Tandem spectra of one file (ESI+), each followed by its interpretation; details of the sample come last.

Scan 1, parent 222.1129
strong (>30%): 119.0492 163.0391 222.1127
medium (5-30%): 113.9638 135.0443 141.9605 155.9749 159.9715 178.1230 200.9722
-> Ion formula C12H16NO3+; adduct and structure open. Estimated probability 0.96. Retention 98 s.
Assigned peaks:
- 119.0492 C8H7O+ (loss of C4H9NO2)
- 135.0443 C8H7O2+ (loss of C4H9NO)
- 163.0391 C9H7O3+ (loss of C3H9N)
- 178.1230 C11H16NO+ (loss of CO2)
- 222.1127 precursor

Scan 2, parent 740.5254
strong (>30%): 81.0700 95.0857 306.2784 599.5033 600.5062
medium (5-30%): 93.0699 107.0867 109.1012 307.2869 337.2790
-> phosphatidylethanolamine; PE 36:4; C41H74NO8P; [M+H]+. Only the total of carbons and double bonds is known. Retention 238 s.
Assigned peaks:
- 81.0700 C6H9+
- 93.0699 C7H9+
- 95.0857 C7H11+
- 107.0867 C8H11+
- 109.1012 C8H13+
- 306.2784 C20H36NO+
- 337.2790 C24H35N+•
- 599.5033 C39H67O4+ (loss of C2H8NO4P)

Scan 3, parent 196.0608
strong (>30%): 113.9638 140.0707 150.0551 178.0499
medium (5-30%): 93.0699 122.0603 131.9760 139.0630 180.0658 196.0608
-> Ion formula C9H10NO4+; adduct and structure open. Estimated probability 1.00. Retention 108 s.
Assigned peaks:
- 93.0699 C7H9+ (loss of C2HNO4)
- 122.0603 C7H8NO+ (loss of C2H2O3)
- 139.0630 C7H9NO2+•
- 140.0707 C7H10NO2+ (loss of C2O2)
- 150.0551 C8H8NO2+ (loss of CH2O2)
- 178.0499 C9H8NO3+ (loss of H2O)
- 196.0608 precursor

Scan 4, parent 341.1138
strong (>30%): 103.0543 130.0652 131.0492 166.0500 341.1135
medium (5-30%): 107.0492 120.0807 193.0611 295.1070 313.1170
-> Tentative composition C18H17N2O5+. Estimated probability 0.66. Retention 187 s.
Assigned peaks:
- 103.0543 C8H7+
- 107.0492 C7H7O+
- 120.0807 C8H10N+
- 130.0652 C9H8N+
- 131.0492 C9H7O+
- 166.0500 C8H8NO3+ (loss of C10H9NO2)
- 193.0611 C9H9N2O3+ (loss of C9H8O2)
- 295.1070 C17H15N2O3+ (loss of CH2O2)
- 313.1170 C17H17N2O4+ (loss of CO)
- 341.1135 precursor

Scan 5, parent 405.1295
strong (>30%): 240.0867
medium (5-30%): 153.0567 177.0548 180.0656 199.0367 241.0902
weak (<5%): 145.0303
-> Unknown. Retention 126 s.

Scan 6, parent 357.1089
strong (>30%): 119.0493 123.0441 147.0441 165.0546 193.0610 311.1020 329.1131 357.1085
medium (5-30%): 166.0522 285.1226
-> Likely formula C18H16N2O6 ([M+H]+, ion C18H17N2O6+). Estimated probability 0.80. Retention 133 s.
Assigned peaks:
- 119.0493 C8H7O+
- 123.0441 C7H7O2+
- 147.0441 C9H7O2+
- 165.0546 C9H9O3+ (loss of C9H8N2O3)
- 166.0522 C11H6N2+•
- 193.0610 C9H9N2O3+ (loss of C9H8O3)
- 285.1226 C16H17N2O3+ (loss of C2O3)
- 311.1020 C17H15N2O4+ (loss of CH2O2)
- 329.1131 C17H17N2O5+ (loss of CO)
- 357.1085 precursor

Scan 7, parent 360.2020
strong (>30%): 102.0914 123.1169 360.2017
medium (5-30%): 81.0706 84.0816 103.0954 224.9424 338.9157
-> Likely formula C17H29NO7 ([M+H]+, ion C17H30NO7+). Estimated probability 0.91. Retention 79 s.
Structure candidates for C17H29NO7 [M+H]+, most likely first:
- 13% CC1(C)CC(OC(=O)CC(CC(=O)O)C(=O)O)CC(C)(C)N1CCO (in silico)
- 87% something else
Assigned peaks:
- 81.0706 C6H9+
- 84.0816 C5H10N+
- 102.0914 C5H12NO+
- 123.1169 C9H15+
- 360.2017 precursor

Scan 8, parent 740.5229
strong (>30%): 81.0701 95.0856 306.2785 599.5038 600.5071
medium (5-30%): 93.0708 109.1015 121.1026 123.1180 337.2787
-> PE 36:4, C41H74NO8P, [M+H]+; phosphatidylethanolamine by its class-specific fragments. Retention 215 s.
Assigned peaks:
- 81.0701 C6H9+
- 93.0708 C7H9+
- 95.0856 C7H11+
- 109.1015 C8H13+
- 123.1180 C9H15+
- 306.2785 C20H36NO+
- 337.2787 C24H35N+•
- 599.5038 C39H67O4+ (loss of C2H8NO4P)

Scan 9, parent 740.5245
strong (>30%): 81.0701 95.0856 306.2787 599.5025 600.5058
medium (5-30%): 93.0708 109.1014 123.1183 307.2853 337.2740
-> PE 36:4, C41H74NO8P, [M+H]+; phosphatidylethanolamine by its class-specific fragments. Sum composition; the individual chains are not resolved. Retention 232 s.
Assigned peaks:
- 81.0701 C6H9+
- 93.0708 C7H9+
- 95.0856 C7H11+
- 109.1014 C8H13+
- 306.2787 C20H36NO+
- 337.2740 C21H37O3+
- 599.5025 C39H67O4+ (loss of C2H8NO4P)

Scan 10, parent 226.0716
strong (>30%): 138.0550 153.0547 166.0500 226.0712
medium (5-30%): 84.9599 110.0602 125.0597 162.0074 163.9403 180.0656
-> Likely formula C10H11NO5 ([M+H]+, ion C10H12NO5+). Estimated probability 0.94. Retention 110 s.
Assigned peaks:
- 110.0602 C6H8NO+ (loss of C4H4O4)
- 125.0597 C7H9O2+ (loss of C3H3NO3)
- 138.0550 C7H8NO2+ (loss of C3H4O3)
- 153.0547 C8H9O3+ (loss of C2H3NO2)
- 166.0500 C8H8NO3+ (loss of C2H4O2)
- 180.0656 C9H10NO3+ (loss of CH2O2)
- 226.0712 precursor

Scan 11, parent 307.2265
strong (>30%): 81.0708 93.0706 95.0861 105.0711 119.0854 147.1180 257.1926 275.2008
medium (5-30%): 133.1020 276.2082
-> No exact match. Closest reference: FA 18:2;O3 ([M+H-2H2O]+ 293.2111), shifted by +14.0157 (+CH2). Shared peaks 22, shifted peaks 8. Ion formula C19H31O3+. The formula is firmer than the structure. Retention 245 s.
Assigned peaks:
- 81.0708 C6H9+
- 93.0706 C7H9+
- 95.0861 C7H11+
- 105.0711 C8H9+
- 119.0854 C9H11+ (loss of C10H20O3)
- 133.1020 C10H13+ (loss of C9H18O3)
- 147.1180 C11H15+ (loss of C8H16O3)
- 275.2008 C18H27O2+ (loss of CH4O)

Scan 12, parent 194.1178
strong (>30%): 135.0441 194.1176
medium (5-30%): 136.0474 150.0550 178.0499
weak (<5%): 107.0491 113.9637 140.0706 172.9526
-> Ion formula C11H16NO2+; adduct and structure open. Estimated probability 0.98. Retention 85 s.
Assigned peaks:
- 107.0491 C7H7O+ (loss of C4H9NO)
- 135.0441 C8H7O2+ (loss of C3H9N)
- 140.0706 C7H10NO2+ (loss of C4H6)
- 150.0550 C8H8NO2+ (loss of C3H8)
- 194.1176 precursor

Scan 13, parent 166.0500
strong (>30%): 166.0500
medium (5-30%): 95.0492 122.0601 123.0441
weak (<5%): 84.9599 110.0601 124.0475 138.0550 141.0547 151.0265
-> Formula C8H7NO3, ion [M+H]+. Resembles Coixol (COc1ccc2[nH]c(=O)oc2c1) but not peak for peak; possibly an isomer. Compound class: Organoheterocyclic compounds > Benzoxazoles. Retention 120 s.
Assigned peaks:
- 95.0492 C6H7O+ (loss of C2HNO2)
- 110.0601 C6H8NO+ (loss of C2O2)
- 122.0601 C7H8NO+ (loss of CO2)
- 123.0441 C7H7O2+ (loss of HNCO)
- 138.0550 C7H8NO2+ (loss of CO)
- 151.0265 C7H5NO3+•
- 166.0500 precursor

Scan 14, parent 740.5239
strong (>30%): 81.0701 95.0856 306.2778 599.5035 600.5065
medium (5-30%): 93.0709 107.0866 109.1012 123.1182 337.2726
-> Fragments are those of a phosphatidylethanolamine. Mass fits PE 36:4, C41H74NO8P, as [M+H]+. Retention 221 s.
Assigned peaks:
- 81.0701 C6H9+
- 93.0709 C7H9+
- 95.0856 C7H11+
- 107.0866 C8H11+
- 109.1012 C8H13+
- 306.2778 C20H36NO+
- 337.2726 C21H37O3+
- 599.5035 C39H67O4+ (loss of C2H8NO4P)

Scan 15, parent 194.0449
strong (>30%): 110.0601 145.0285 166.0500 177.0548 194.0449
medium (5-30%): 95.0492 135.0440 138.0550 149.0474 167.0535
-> Ion formula C9H8NO4+; adduct and structure open. Estimated probability 1.00. Retention 123 s.
Structure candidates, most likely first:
- 30% DIMBOA, COc1ccc2c(c1)OC(O)C(=O)N2O as [M+H-H2O]+
- 3% 6-methoxy-2-oxo-1,3-benzoxazole-3-carbaldehyde, COc1ccc2c(c1)oc(=O)n2C=O as [M+H]+
- 67% something else
Assigned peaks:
- 95.0492 C6H7O+ (loss of C3HNO3)
- 110.0601 C6H8NO+ (loss of C3O3)
- 135.0440 C8H7O2+ (loss of CHNO2)
- 138.0550 C7H8NO2+ (loss of C2O2)
- 149.0474 C8H7NO2+•
- 166.0500 C8H8NO3+ (loss of CO)
- 194.0449 precursor

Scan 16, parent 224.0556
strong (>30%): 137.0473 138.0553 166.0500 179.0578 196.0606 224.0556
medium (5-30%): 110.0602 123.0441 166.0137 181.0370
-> Ion formula C10H10NO5+; adduct and structure open. Estimated probability 0.99. Retention 124 s.
Assigned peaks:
- 110.0602 C6H8NO+ (loss of C4H2O4)
- 123.0441 C7H7O2+ (loss of C3H3NO3)
- 137.0473 C7H7NO2+•
- 138.0553 C7H8NO2+ (loss of C3H2O3)
- 166.0137 C7H4NO4+ (loss of C3H6O)
- 166.0500 C8H8NO3+ (loss of C2H2O2)
- 179.0578 C9H9NO3+•
- 181.0370 C8H7NO4+•
- 196.0606 C9H10NO4+ (loss of CO)
- 224.0556 precursor

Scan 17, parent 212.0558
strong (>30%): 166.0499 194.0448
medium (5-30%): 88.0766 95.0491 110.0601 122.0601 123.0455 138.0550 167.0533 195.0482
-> Ion formula C9H10NO5+; adduct and structure open. Class: Benzoxazines. Estimated probability 1.00. Retention 108 s.
Assigned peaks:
- 95.0491 C6H7O+ (loss of C3H3NO4)
- 110.0601 C6H8NO+ (loss of C3H2O4)
- 122.0601 C7H8NO+ (loss of C2H2O4)
- 138.0550 C7H8NO2+ (loss of C2H2O3)
- 166.0499 C8H8NO3+ (loss of CH2O2)
- 194.0448 C9H8NO4+ (loss of H2O)

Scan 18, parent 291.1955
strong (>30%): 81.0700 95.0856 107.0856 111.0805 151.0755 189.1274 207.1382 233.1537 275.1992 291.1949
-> Ion formula C18H27O3+; adduct and structure open. Estimated probability 0.99. Retention 247 s.
Assigned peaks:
- 81.0700 C6H9+
- 95.0856 C7H11+ (loss of C11H16O3)
- 107.0856 C8H11+ (loss of C10H16O3)
- 111.0805 C7H11O+ (loss of C11H16O2)
- 151.0755 C9H11O2+ (loss of C9H16O)
- 189.1274 C13H17O+ (loss of C5H10O2)
- 207.1382 C13H19O2+ (loss of C5H8O)
- 233.1537 C15H21O2+ (loss of C3H6O)
- 291.1949 precursor

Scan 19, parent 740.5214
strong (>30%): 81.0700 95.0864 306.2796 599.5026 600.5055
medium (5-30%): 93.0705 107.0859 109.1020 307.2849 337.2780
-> phosphatidylethanolamine; PE 36:4; C41H74NO8P; [M+H]+. Retention 202 s.
Assigned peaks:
- 81.0700 C6H9+
- 93.0705 C7H9+
- 95.0864 C7H11+
- 107.0859 C8H11+
- 109.1020 C8H13+
- 306.2796 C20H36NO+
- 337.2780 C24H35N+•
- 599.5026 C39H67O4+ (loss of C2H8NO4P)

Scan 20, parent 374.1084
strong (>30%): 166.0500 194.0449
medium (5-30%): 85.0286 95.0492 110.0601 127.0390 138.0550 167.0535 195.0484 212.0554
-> Formula C15H19NO10, ion [M+H]+. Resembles DIMBOA + O-Hex (COc1ccc2c(c1)OC(OC1OC(CO)C(O)C(O)C1O)C(=O)N2O) but not peak for peak; possibly an isomer. Compound class: Organic oxygen compounds / Organooxygen compounds. Retention 124 s.
Assigned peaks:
- 85.0286 C4H5O2+
- 95.0492 C6H7O+
- 110.0601 C6H8NO+
- 138.0550 C7H8NO2+
- 166.0500 C8H8NO3+
- 194.0449 C9H8NO4+ (loss of C6H12O6)
- 212.0554 C9H10NO5+ (loss of C6H10O5)

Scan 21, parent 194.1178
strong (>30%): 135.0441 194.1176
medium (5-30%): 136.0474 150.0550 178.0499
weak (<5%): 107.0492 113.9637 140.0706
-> Ion formula C11H16NO2+; adduct and structure open. Estimated probability 0.98. Retention 79 s.
Assigned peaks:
- 107.0492 C7H7O+ (loss of C4H9NO)
- 135.0441 C8H7O2+ (loss of C3H9N)
- 140.0706 C7H10NO2+ (loss of C4H6)
- 150.0550 C8H8NO2+ (loss of C3H8)
- 194.1176 precursor

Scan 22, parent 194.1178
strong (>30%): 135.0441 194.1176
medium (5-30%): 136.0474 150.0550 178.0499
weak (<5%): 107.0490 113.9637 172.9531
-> Ion formula C11H16NO2+; adduct and structure open. Estimated probability 0.98. Retention 74 s.
Assigned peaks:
- 107.0490 C7H7O+ (loss of C4H9NO)
- 135.0441 C8H7O2+ (loss of C3H9N)
- 150.0550 C8H8NO2+ (loss of C3H8)
- 194.1176 precursor

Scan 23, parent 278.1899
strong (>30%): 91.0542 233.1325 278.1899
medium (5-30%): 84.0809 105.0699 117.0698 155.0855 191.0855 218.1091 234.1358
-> Amitriptyline, C20H23N, [M+H]+, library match (level 2). SMILES CN(C)CCC=C1c2ccccc2CCc2ccccc21. (Dibenzocycloheptenes). Retention 227 s.
Assigned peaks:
- 84.0809 C5H10N+ (loss of C15H14)
- 91.0542 C7H7+ benzyl/tropylium
- 105.0699 C8H9+ (loss of C12H15N)
- 117.0698 C9H9+ (loss of C11H15N)
- 155.0855 C12H11+ (loss of C8H13N)
- 191.0855 C15H11+ (loss of C5H13N)
- 218.1091 C17H14+•
- 233.1325 C18H17+ (loss of C2H7N)
- 278.1899 precursor

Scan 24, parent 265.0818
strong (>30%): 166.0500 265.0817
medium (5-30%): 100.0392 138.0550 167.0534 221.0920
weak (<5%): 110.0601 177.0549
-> Likely formula C12H12N2O5 ([M+H]+, ion C12H13N2O5+). Estimated probability 0.83. Retention 65 s.
Assigned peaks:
- 100.0392 C4H6NO2+ (loss of C8H7NO3)
- 110.0601 C6H8NO+ (loss of C6H5NO4)
- 138.0550 C7H8NO2+ (loss of C5H5NO3)
- 166.0500 C8H8NO3+ (loss of C4H5NO2)
- 177.0549 C10H9O3+ (loss of C2H4N2O2)
- 221.0920 C11H13N2O3+ (loss of CO2)
- 265.0817 precursor

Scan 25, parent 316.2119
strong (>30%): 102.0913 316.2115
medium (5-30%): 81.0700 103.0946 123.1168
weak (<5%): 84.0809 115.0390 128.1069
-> Likely formula C16H29NO5 ([M+H]+, ion C16H30NO5+). Class: Fatty Acyls. Estimated probability 0.92. Retention 106 s.
Structure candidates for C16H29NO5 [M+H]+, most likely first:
- 11% COC(=O)CCC(=O)OCCN1C(C)(C)CC(O)CC1(C)C
- 3% CC1(C)CC(OC(=O)CCCC(=O)O)CC(C)(C)N1CCO (in silico)
- 3% COC(=O)CCC(=O)OC1CC(C)(C)N(CCO)C(C)(C)C1 (in silico)
- 83% something else
Assigned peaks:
- 81.0700 C6H9+
- 84.0809 C5H10N+
- 102.0913 C5H12NO+
- 115.0390 C5H7O3+
- 123.1168 C9H15+ (loss of C7H15NO5)
- 128.1069 C7H14NO+ (loss of C9H16O4)
- 316.2115 precursor

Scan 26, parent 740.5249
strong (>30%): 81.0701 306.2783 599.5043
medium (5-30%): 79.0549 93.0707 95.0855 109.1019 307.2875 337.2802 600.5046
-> PE 36:4, C41H74NO8P, [M+H]+; phosphatidylethanolamine by its class-specific fragments. Only the total of carbons and double bonds is known. Retention 208 s.
Assigned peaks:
- 79.0549 C6H7+
- 81.0701 C6H9+
- 93.0707 C7H9+
- 95.0855 C7H11+
- 109.1019 C8H13+
- 306.2783 C20H36NO+
- 599.5043 C39H67O4+ (loss of C2H8NO4P)

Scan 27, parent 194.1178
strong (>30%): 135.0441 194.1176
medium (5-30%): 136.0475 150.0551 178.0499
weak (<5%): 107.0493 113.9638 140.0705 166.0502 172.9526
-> Ion formula C11H16NO2+; adduct and structure open. Estimated probability 0.98. Retention 64 s.
Assigned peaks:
- 107.0493 C7H7O+ (loss of C4H9NO)
- 135.0441 C8H7O2+ (loss of C3H9N)
- 140.0705 C7H10NO2+ (loss of C4H6)
- 150.0551 C8H8NO2+ (loss of C3H8)
- 194.1176 precursor

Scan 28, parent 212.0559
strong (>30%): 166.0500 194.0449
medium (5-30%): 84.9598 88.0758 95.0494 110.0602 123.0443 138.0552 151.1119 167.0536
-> Likely formula C9H9NO5 ([M+H]+, ion C9H10NO5+). Estimated probability 0.95. Retention 141 s.
Structure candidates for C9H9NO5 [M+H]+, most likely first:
- 32% DIMBOA, COc1ccc2c(c1)OC(O)C(=O)N2O
- 68% something else
Assigned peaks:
- 95.0494 C6H7O+ (loss of C3H3NO4)
- 110.0602 C6H8NO+ (loss of C3H2O4)
- 123.0443 C7H7O2+ (loss of C2H3NO3)
- 138.0552 C7H8NO2+ (loss of C2H2O3)
- 166.0500 C8H8NO3+ (loss of CH2O2)
- 194.0449 C9H8NO4+ (loss of H2O)

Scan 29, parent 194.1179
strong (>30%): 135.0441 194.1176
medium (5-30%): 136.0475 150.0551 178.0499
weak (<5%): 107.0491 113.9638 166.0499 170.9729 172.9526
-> Ion formula C11H16NO2+; adduct and structure open. Estimated probability 0.98. Retention 69 s.
Assigned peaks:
- 107.0491 C7H7O+ (loss of C4H9NO)
- 135.0441 C8H7O2+ (loss of C3H9N)
- 150.0551 C8H8NO2+ (loss of C3H8)
- 194.1176 precursor

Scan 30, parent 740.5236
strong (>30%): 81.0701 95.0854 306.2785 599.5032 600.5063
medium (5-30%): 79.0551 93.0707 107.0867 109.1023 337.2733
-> [M+H]+ of PE 36:4, C41H74NO8P (rule-based lipid annotation). Retention 244 s.
Assigned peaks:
- 79.0551 C6H7+
- 81.0701 C6H9+
- 93.0707 C7H9+
- 95.0854 C7H11+
- 107.0867 C8H11+
- 109.1023 C8H13+
- 306.2785 C20H36NO+
- 337.2733 C21H37O3+
- 599.5032 C39H67O4+ (loss of C2H8NO4P)

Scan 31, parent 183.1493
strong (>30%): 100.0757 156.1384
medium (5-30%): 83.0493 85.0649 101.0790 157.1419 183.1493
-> Likely formula C10H18N2O ([M+H]+, ion C10H19N2O+). Estimated probability 0.98. Retention 172 s.
Assigned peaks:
- 83.0493 C5H7O+ (loss of C5H12N2)
- 85.0649 C5H9O+ (loss of C5H10N2)
- 100.0757 C5H10NO+ (loss of C5H9N)
- 156.1384 C9H18NO+ (loss of HCN)
- 183.1493 precursor

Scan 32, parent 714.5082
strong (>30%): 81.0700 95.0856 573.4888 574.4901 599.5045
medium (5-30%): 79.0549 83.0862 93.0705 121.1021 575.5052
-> phosphatidylethanolamine; PE 34:3; C39H72NO8P; [M+H]+. Only the total of carbons and double bonds is known. Retention 246 s.
Assigned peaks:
- 79.0549 C6H7+
- 81.0700 C6H9+
- 83.0862 C6H11+
- 93.0705 C7H9+
- 95.0856 C7H11+
- 121.1021 C9H13+
- 573.4888 C37H65O4+ (loss of C2H8NO4P)
- 575.5052 C37H67O4+ (loss of C2H6NO4P)

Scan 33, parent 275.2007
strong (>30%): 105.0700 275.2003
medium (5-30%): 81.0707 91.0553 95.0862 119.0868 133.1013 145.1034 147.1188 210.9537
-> Ion formula C18H27O2+; adduct and structure open. Class: Fatty Acyls. Estimated probability 1.00. Retention 249 s.
Assigned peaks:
- 81.0707 C6H9+ (loss of C12H18O2)
- 91.0553 C7H7+ (loss of C11H20O2)
- 95.0862 C7H11+ (loss of C11H16O2)
- 105.0700 C8H9+ (loss of C10H18O2)
- 119.0868 C9H11+ (loss of C9H16O2)
- 133.1013 C10H13+ (loss of C8H14O2)
- 275.2003 precursor

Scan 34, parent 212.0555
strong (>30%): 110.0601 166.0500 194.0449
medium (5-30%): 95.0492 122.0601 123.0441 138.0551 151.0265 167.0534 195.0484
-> Ion formula C9H10NO5+; adduct and structure open. Estimated probability 1.00. Retention 123 s.
Assigned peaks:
- 95.0492 C6H7O+ (loss of C3H3NO4)
- 110.0601 C6H8NO+ (loss of C3H2O4)
- 122.0601 C7H8NO+ (loss of C2H2O4)
- 123.0441 C7H7O2+ (loss of C2H3NO3)
- 138.0551 C7H8NO2+ (loss of C2H2O3)
- 166.0500 C8H8NO3+ (loss of CH2O2)
- 194.0449 C9H8NO4+ (loss of H2O)

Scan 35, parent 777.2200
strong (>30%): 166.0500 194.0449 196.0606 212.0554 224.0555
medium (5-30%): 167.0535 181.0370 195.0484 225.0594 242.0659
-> No annotation. Retention 121 s.

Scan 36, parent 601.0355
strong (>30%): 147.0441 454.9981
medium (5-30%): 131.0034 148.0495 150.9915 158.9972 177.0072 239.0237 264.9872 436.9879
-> Unknown. Retention 116 s.

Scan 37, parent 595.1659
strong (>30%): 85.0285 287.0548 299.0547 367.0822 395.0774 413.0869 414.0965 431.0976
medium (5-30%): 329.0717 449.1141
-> Ion formula C27H31O15+; adduct and structure open. Estimated probability 1.00. Retention 164 s.
Assigned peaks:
- 85.0285 C4H5O2+
- 287.0548 C15H11O6+
- 299.0547 C16H11O6+
- 329.0717 C10H17O12+
- 367.0822 C20H15O7+
- 413.0869 C21H17O9+ (loss of C6H14O6)
- 414.0965 C21H18O9+•
- 431.0976 C21H19O10+ (loss of C6H12O5)

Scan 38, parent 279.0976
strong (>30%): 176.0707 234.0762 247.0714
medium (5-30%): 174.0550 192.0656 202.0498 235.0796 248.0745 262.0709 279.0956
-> Ion formula C13H15N2O5+; adduct and structure open. Estimated probability 0.95. Retention 169 s.
Assigned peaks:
- 174.0550 C10H8NO2+ (loss of C3H7NO3)
- 176.0707 C10H10NO2+ (loss of C3H5NO3)
- 192.0656 C10H10NO3+ (loss of C3H5NO2)
- 202.0498 C11H8NO3+ (loss of C2H7NO2)
- 234.0762 C12H12NO4+ (loss of CH3NO)
- 247.0714 C12H11N2O4+ (loss of CH4O)
- 262.0709 C13H12NO5+ (loss of NH3)
- 279.0956 precursor

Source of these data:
Organism: Zea mays
Acquired on: Q-Exactive
Preparation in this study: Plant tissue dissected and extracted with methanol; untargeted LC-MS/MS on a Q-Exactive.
This injection: material: corn plant tissue; extract: methanol; treatment: untreated control
Dataset: Corn-Bacillus Interaction V
MassIVE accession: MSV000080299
